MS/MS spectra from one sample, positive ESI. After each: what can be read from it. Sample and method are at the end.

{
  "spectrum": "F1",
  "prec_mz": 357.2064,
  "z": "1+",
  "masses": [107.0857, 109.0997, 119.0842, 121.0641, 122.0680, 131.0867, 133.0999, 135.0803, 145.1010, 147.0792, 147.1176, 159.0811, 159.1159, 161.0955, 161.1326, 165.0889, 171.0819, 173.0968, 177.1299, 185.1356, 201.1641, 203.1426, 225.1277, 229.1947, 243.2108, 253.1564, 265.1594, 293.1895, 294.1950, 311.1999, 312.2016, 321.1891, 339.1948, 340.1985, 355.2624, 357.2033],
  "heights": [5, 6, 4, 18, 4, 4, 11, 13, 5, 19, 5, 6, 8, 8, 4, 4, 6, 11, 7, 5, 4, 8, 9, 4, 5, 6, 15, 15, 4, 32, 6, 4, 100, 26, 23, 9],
  "ion": ["C8H11+", "", "", "C8H9O+", "", "", "C10H13+", "C9H11O+", "C11H13+", "C10H11O+", "", "", "C12H15+", "C11H13O+", "C12H17+", "", "", "", "", "", "", "C14H19O+", "C16H17O+", "", "C18H27+", "C18H21O+", "", "C21H25O+ (CH2O2 + H2O lost)", "", "C21H27O2+ (CH2O2 lost)", "", "", "C22H27O3+ (H2O lost)", "", "", "C22H29O4+ (precursor)"]
}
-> Likely formula C22H28O4 ([M+H]+, ion C22H29O4+). Likely class: Steroids and steroid derivatives. It comes off at 4.1 min.
Possible structures for C22H28O4 [M+H]+ (probability): CC(C(=O)O)C1CCC2C3CCC4=CC(=O)C=CC4(C)C3C(=O)CC12C: 0.08 | CC1CC2C3CCC4=CC(=O)C=CC4(C)C3CCC2(C)C1C(=O)C(=O)O: 0.05 | CC(C(=O)O)C1CCC2C3CCC4=CC(=O)C=CC4(C)C3CC(=O)C12C (in silico): 0.05 | CC1CC2C3CCC4=CC(=O)C=CC4(C)C34OC4CC2(C)C1C(=O)CO: 0.04 | none of these: 0.78

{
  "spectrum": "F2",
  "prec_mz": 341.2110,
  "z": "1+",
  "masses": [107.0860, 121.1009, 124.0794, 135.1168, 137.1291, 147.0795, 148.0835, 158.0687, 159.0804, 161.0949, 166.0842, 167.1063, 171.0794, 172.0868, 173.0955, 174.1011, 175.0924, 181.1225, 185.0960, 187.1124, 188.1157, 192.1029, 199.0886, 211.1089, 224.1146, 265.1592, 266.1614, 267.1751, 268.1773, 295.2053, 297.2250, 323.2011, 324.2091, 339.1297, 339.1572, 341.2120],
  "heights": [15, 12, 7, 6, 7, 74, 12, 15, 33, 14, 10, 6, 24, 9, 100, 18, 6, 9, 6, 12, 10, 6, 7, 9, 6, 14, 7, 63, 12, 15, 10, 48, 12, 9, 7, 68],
  "ion": ["C8H11+", "C9H13+", "", "C10H15+", "", "C10H11O+", "", "", "C11H11O+", "C11H13O+", "", "C10H15O2+", "C12H11O+", "", "C12H13O+", "", "", "C11H17O2+", "C13H13O+", "", "", "", "", "", "", "", "", "", "", "C21H27O+ (CH2O2 lost)", "", "C22H27O2+ (H2O lost)", "", "", "", "C22H29O3+ (precursor)"]
}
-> Composition C22H29O3+; not identified further. Likely class: Steroids and steroid derivatives. It comes off at 4.0 min.
Possible structures for C22H28O3 [M+H]+ (probability): COc1ccc2c(c1)CCC1C2CCC2(C)C1CCC21CCC(=O)O1: 0.05 | CC1CC2C3CCC4=CC(=O)C=CC4(C)C3=CCC2(C)C1C(=O)CO: 0.03 | CC(C(=O)O)C1CCC2C3CCC4=CC(=O)C=CC4(C)C3=CCC12C (in silico): 0.03 | none of these: 0.89

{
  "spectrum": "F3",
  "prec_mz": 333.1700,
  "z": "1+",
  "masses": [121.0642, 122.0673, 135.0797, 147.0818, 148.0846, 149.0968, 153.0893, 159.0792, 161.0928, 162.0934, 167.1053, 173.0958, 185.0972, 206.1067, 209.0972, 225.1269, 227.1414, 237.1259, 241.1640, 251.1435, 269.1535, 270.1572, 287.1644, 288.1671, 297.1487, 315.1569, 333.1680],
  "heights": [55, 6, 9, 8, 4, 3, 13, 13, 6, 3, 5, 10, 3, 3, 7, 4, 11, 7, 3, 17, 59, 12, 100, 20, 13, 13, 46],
  "ion": ["C8H9O+", "", "C9H11O+", "", "", "", "", "C11H11O+", "", "", "C10H15O2+", "C12H13O+", "", "", "", "C16H17O+", "C16H19O+", "C17H17O+ (C2H8O4 lost)", "", "", "C18H21O2+ (CH2O2 + H2O lost)", "", "C18H23O3+ (CH2O2 lost)", "", "C19H21O3+ (2 H2O lost)", "C19H23O4+ (H2O lost)", "C19H25O5+ (precursor)"]
}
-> Likely formula C19H24O5 ([M+H]+, ion C19H25O5+). It comes off at 3.6 min.

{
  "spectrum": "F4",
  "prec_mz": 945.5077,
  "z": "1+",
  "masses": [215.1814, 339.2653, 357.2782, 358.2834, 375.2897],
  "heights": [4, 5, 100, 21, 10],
  "ion": ["", "C24H35O+", "C24H37O2+", "", ""]
}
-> Composition C48H81O14S2+; not identified further. It comes off at 4.3 min.
Possible structures for C24H40O7S [2M+H]+ (probability): Ursodeoxycholic acid 3-sulfate, CC(CCC(=O)O)C1CCC2C3C(O)CC4CC(OS(=O)(=O)O)CCC4(C)C3CCC12C: 0.13 | CC(CCC(=O)O)C1CCC2C3CCC4CC(OS(=O)(=O)O)CCC4(C)C3CC(O)C12C: 0.12 | deoxycholic acid 12-sulfate, CC(CCC(=O)O)C1CCC2C3CCC4CC(O)CCC4(C)C3CC(OS(=O)(=O)O)C12C: 0.06 | Chenodeoxycholic acid sulfate, CC(CCC(=O)O)C1CCC2C3C(OS(=O)(=O)O)CC4CC(O)CCC4(C)C3CCC12C: 0.04 | none of these: 0.65

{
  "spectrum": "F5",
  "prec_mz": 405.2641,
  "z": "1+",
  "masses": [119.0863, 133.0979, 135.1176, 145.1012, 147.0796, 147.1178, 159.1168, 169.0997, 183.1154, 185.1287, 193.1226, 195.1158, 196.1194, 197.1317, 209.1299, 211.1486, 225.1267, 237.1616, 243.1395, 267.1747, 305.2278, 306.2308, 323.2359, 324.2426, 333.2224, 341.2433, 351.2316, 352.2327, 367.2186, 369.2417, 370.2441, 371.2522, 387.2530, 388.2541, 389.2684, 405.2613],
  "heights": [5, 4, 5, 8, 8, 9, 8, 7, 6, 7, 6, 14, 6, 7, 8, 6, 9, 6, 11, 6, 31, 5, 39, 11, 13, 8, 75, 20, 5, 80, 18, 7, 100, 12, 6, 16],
  "ion": ["", "", "", "", "", "", "", "", "", "", "", "C15H15+", "", "C15H17+", "", "", "", "", "", "", "", "", "C23H31O+ (CH6O4 lost)", "C23H32O+•", "", "", "C24H31O2+ (3 H2O lost)", "", "", "C24H33O3+ (2 H2O lost)", "", "", "C24H35O4+ (H2O lost)", "", "", "C24H37O5+ (precursor)"]
}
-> C24H36O5, [M+H]+: 3a-7,12-diketo-cholanic-acid or an isomer (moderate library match). CC(CCC(=O)O)C1CCC2C3C(=O)CC4CC(O)CCC4(C)C3CC(=O)C12C. It comes off at 4.1 min.

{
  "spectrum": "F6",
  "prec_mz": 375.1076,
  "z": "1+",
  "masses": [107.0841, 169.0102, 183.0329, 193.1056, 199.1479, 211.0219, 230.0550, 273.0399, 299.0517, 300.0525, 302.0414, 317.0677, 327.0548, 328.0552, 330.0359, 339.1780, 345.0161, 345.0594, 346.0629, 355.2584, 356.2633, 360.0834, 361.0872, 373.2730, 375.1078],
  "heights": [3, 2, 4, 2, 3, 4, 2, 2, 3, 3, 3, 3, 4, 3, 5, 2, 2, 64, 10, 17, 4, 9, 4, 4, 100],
  "ion": ["C8H11+", "", "", "", "", "C9H7O6+", "", "", "", "", "", "", "", "", "", "", "", "C17H13O8+ (C2H6 lost)", "", "", "", "C18H16O8+•", "", "", "C19H19O8+ (precursor)"]
}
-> Likely formula C19H18O8 ([M+H]+, ion C19H19O8+). It comes off at 3.8 min.

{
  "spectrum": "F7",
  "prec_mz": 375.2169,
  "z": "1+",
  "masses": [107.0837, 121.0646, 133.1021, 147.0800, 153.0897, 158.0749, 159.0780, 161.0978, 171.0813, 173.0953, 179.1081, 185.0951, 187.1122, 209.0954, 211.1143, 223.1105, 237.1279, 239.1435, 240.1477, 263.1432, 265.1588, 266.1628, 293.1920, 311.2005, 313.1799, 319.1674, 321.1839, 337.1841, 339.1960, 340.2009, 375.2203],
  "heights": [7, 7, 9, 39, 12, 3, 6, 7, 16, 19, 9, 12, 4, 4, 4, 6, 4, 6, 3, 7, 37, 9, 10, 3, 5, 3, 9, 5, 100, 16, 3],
  "ion": ["", "C8H9O+", "", "C10H11O+", "C9H13O2+", "", "", "", "", "C12H13O+", "", "C13H13O+", "", "", "", "", "", "C17H19O+", "", "C19H19O+", "C19H21O+", "", "", "", "C20H25O3+ (C2H6O2 lost)", "", "C22H25O2+ (3 H2O lost)", "", "C22H27O3+ (2 H2O lost)", "", ""]
}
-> Likely formula C22H30O5 ([M+H]+, ion C22H31O5+). Likely class: Steroids and steroid derivatives. It comes off at 3.7 min.

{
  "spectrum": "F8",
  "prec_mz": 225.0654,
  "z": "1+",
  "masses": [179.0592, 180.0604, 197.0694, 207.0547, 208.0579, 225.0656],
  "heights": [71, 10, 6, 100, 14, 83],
  "ion": ["C12H7N2+ (CH2O2 lost)", "", "C12H9N2O+ (CO lost)", "C13H7N2O+ (H2O lost)", "", "C13H9N2O2+ (precursor)"]
}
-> Putatively phenazine-1-carboxylic acid (C13H8N2O2, [M+H]+): O=C(O)c1cccc2nc3ccccc3nc12. It comes off at 3.9 min.

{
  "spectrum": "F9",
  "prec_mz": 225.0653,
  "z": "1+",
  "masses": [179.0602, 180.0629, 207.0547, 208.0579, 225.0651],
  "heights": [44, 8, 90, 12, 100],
  "ion": ["C12H7N2+ (CH2O2 lost)", "", "C13H7N2O+ (H2O lost)", "", "C13H9N2O2+ (precursor)"]
}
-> phenazine-1-carboxylic acid, O=C(O)c1cccc2nc3ccccc3nc12; C13H8N2O2, [M+H]+. No standard was run. Likely class: Diazanaphthalenes. It comes off at 3.9 min.
Possible structures for C13H8N2O2 [M+H]+ (probability): phenazine-1-carboxylic acid, O=C(O)c1cccc2nc3ccccc3nc12: 0.95 | none of these: 0.05

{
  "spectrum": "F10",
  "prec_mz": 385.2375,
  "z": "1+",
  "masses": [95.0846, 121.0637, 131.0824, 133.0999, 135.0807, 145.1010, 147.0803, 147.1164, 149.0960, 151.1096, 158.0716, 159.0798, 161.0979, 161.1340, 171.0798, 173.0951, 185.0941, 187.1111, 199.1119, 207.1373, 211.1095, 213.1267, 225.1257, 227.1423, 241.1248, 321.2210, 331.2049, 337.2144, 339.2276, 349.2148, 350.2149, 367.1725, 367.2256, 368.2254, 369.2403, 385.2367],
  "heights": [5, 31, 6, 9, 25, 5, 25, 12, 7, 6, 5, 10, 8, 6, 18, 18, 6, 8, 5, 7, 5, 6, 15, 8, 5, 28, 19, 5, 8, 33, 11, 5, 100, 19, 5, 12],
  "ion": ["C7H11+", "C8H9O+", "", "C10H13+", "C9H11O+", "C11H13+", "C10H11O+", "C11H15+", "C10H13O+", "", "", "C11H11O+", "", "", "C12H11O+", "C12H13O+", "", "C13H15O+", "C14H15O+", "C13H19O2+", "", "C15H17O+", "C16H17O+", "C16H19O+", "", "C23H29O+ (CH2O2 + H2O lost)", "C24H27O+ (3 H2O lost)", "C23H29O2+ (CH4O2 lost)", "", "C24H29O2+ (2 H2O lost)", "", "", "C24H31O3+ (H2O lost)", "", "", "C24H33O4+ (precursor)"]
}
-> Likely formula C24H32O4 ([M+H]+, ion C24H33O4+). It comes off at 4.6 min.
Possible structures for C24H32O4 [M+H]+ (probability): CC(CCC(=O)O)C1CCC2C3CCC4=CC(=O)C=CC4(C)C3CC(=O)C12C: 0.29 | CC12C=CC(=O)C=C1CCC1C2CCC2(C)C1C1CCC1C2(O)CCC(=O)O: 0.07 | none of these: 0.64

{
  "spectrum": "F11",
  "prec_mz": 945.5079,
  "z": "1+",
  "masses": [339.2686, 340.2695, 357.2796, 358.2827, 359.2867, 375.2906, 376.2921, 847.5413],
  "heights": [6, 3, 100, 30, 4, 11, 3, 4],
  "ion": ["", "", "C21H41O2S+", "", "", "C21H43O3S+", "", ""]
}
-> Composition C48H81O14S2+; not identified further. Likely class: Steroids and steroid derivatives. It comes off at 4.4 min.
Possible structures for C24H40O7S [2M+H]+ (probability): Ursodeoxycholic acid 3-sulfate, CC(CCC(=O)O)C1CCC2C3C(O)CC4CC(OS(=O)(=O)O)CCC4(C)C3CCC12C: 0.13 | CC(CCC(=O)O)C1CCC2C3CCC4CC(OS(=O)(=O)O)CCC4(C)C3CC(O)C12C: 0.12 | deoxycholic acid 12-sulfate, CC(CCC(=O)O)C1CCC2C3CCC4CC(O)CCC4(C)C3CC(OS(=O)(=O)O)C12C: 0.06 | Chenodeoxycholic acid sulfate, CC(CCC(=O)O)C1CCC2C3C(OS(=O)(=O)O)CC4CC(O)CCC4(C)C3CCC12C: 0.04 | none of these: 0.65

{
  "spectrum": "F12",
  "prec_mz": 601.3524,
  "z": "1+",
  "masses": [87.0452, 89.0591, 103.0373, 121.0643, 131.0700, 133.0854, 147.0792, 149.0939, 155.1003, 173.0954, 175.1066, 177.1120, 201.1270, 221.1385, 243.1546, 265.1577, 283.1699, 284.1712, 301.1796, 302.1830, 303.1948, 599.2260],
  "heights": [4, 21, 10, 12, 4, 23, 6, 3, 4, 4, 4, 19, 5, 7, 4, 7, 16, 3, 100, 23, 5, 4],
  "ion": ["", "", "", "C8H9O+", "", "", "C10H11O+", "", "", "", "", "", "C14H17O+", "", "", "C19H21O+", "", "", "C19H25O3+", "", "C19H27O3+", ""]
}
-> Composition C38H49O6+; not identified further. Likely class: Steroids and steroid derivatives. It comes off at 3.6 min.

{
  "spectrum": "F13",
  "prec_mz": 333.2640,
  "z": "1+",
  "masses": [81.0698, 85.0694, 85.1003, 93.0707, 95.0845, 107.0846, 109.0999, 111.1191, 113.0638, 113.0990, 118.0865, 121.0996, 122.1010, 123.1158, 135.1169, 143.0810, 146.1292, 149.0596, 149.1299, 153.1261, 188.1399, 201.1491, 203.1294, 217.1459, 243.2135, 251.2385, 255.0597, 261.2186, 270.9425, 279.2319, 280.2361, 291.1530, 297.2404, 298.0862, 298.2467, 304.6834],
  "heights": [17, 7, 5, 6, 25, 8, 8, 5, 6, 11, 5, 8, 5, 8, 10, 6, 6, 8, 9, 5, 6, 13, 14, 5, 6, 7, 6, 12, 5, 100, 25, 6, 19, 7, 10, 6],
  "ion": ["C6H9+", "", "C6H13+", "", "C7H11+", "C8H11+", "C8H13+", "", "", "", "", "", "", "C9H15+", "C10H15+", "", "", "", "", "C10H17O+", "", "", "", "", "", "", "", "", "", "C18H31O2+ (3 H2O lost)", "", "", "C18H33O3+ (2 H2O lost)", "", "", ""]
}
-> Likely formula C18H36O5 ([M+H]+, ion C18H37O5+). It comes off at 4.7 min.
Possible structures for C18H36O5 [M+H]+ (probability): 10,11,12-trihydroxyoctadecanoic acid, CCCCCCC(O)C(O)C(O)CCCCCCCCC(=O)O: 0.09 | 9,11,12-trihydroxyoctadecanoic acid, CCCCCCC(O)C(O)CC(O)CCCCCCCC(=O)O: 0.04 | 9,10,12-trihydroxyoctadecanoic acid, CCCCCCC(O)CC(O)C(O)CCCCCCCC(=O)O: 0.04 | Isophloionolic acid, O=C(O)CCCCCCCC(O)C(O)CCCCCCCCO: 0.03 | none of these: 0.80

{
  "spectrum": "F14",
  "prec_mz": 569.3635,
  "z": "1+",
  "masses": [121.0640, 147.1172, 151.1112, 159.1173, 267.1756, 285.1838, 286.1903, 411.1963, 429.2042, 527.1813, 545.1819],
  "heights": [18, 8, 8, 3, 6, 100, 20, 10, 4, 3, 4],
  "ion": ["C8H9O+", "", "C10H15O+", "", "", "C19H25O2+", "C19H26O2+•", "", "C28H29O4+", "", ""]
}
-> Composition C38H49O4+; not identified further. Likely class: Steroids and steroid derivatives. It comes off at 4.4 min.

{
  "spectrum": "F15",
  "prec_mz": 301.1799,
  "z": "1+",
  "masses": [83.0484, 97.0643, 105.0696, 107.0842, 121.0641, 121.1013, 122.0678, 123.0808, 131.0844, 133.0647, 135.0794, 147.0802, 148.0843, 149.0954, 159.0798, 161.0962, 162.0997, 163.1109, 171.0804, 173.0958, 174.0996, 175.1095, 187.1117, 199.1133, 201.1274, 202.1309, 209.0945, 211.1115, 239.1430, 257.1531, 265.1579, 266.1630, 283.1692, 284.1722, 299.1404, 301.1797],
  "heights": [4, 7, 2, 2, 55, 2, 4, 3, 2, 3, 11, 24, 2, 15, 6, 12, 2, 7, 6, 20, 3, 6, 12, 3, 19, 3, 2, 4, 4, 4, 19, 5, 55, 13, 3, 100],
  "ion": ["C5H7O+", "C6H9O+", "C8H9+", "C8H11+", "C8H9O+", "C9H13+", "", "C8H11O+", "", "C9H9O+", "C9H11O+", "C10H11O+", "", "C10H13O+", "C11H11O+", "C11H13O+", "", "C11H15O+", "C12H11O+", "C12H13O+", "", "", "C13H15O+", "", "C14H17O+", "", "", "C15H15O+ (C4H10O2 lost)", "C17H19O+ (C2H6O2 lost)", "C17H21O2+ (C2H4O lost)", "C19H21O+ (2 H2O lost)", "", "C19H23O2+ (H2O lost)", "", "", "C19H25O3+ (precursor)"]
}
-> Composition C19H25O3+; not identified further. Likely class: Steroids and steroid derivatives. It comes off at 3.6 min.

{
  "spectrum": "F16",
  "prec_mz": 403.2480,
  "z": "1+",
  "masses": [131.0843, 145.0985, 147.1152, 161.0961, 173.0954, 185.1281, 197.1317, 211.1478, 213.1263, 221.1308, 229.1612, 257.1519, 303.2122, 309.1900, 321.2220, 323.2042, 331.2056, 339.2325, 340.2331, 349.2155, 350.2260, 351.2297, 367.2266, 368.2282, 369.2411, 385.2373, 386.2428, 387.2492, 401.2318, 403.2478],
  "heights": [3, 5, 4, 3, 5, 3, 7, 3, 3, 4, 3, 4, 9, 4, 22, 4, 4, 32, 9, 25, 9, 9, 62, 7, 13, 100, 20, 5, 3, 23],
  "ion": ["C10H11+", "", "", "", "C12H13O+", "", "C15H17+", "C16H19+", "C15H17O+", "", "", "C17H21O2+", "", "", "", "", "C24H27O+ (H8O4 lost)", "C23H31O2+ (CH2O2 + H2O lost)", "", "C24H29O2+ (3 H2O lost)", "", "", "C24H31O3+ (2 H2O lost)", "", "", "C24H33O4+ (H2O lost)", "", "", "", "C24H35O5+ (precursor)"]
}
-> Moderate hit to Dehydrocholic acid, C1CC2(C)C(CC1=O)CC(=O)C1C2CC(=O)C2(C)C(C(C)CCC(=O)O)CCC12; C24H34O5 as [M+H]+. The formula is firmer than the structure. It comes off at 4.2 min.

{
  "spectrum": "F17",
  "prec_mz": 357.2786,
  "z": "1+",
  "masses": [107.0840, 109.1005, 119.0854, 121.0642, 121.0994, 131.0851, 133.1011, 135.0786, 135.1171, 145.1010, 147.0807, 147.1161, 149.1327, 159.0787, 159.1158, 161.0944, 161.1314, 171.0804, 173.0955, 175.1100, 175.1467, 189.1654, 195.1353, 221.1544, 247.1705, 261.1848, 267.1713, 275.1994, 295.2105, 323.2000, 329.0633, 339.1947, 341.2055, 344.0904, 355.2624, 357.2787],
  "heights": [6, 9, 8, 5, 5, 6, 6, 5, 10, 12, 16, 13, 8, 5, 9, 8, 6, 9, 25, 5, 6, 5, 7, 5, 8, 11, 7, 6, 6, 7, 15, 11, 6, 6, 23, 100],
  "ion": ["", "C8H13+", "C9H11+", "C8H9O+", "", "C10H11+", "C10H13+", "", "C10H15+", "C11H13+", "C10H11O+", "C11H15+", "C11H17+", "", "C12H15+", "", "C12H17+", "C12H11O+", "C12H13O+", "C12H15O+", "C13H19+", "", "", "", "", "C17H25O2+ (C7H12 lost)", "", "C18H27O2+ (C6H10 lost)", "", "", "", "", "", "", "", "C24H37O2+ (precursor)"]
}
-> Composition C24H37O2+; not identified further. It comes off at 4.2 min.

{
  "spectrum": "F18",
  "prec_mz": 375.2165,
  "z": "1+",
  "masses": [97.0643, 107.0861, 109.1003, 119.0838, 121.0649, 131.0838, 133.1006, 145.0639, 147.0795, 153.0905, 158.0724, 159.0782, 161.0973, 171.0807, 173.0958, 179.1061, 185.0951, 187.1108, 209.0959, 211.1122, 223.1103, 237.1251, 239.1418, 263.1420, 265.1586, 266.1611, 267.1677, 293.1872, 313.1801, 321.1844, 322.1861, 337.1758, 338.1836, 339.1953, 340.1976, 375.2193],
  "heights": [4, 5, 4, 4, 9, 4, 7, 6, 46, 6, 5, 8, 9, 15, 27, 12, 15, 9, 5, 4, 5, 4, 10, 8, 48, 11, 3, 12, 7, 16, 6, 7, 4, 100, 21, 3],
  "ion": ["C6H9O+", "C8H11+", "C8H13+", "", "C8H9O+", "", "C10H13+", "C10H9O+", "C10H11O+", "C9H13O2+", "", "", "", "C12H11O+", "C12H13O+", "C11H15O2+", "C13H13O+", "C13H15O+", "", "", "", "", "C17H19O+", "C19H19O+", "C19H21O+", "", "", "C21H25O+ (CH6O4 lost)", "C20H25O3+ (C2H6O2 lost)", "C22H25O2+ (3 H2O lost)", "", "", "", "C22H27O3+ (2 H2O lost)", "", "C22H31O5+ (precursor)"]
}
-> Likely formula C22H30O5 ([M+H]+, ion C22H31O5+). Likely class: Steroids and steroid derivatives. It comes off at 3.6 min.

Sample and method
Organism or sample type: Homo sapiens
Instrument: maXis impact HD
Material: stool (fecal swab)
Extract: 90% ethanol-water
Method: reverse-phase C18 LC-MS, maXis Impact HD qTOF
Title: American Gut Phase 1 - Metabolomics
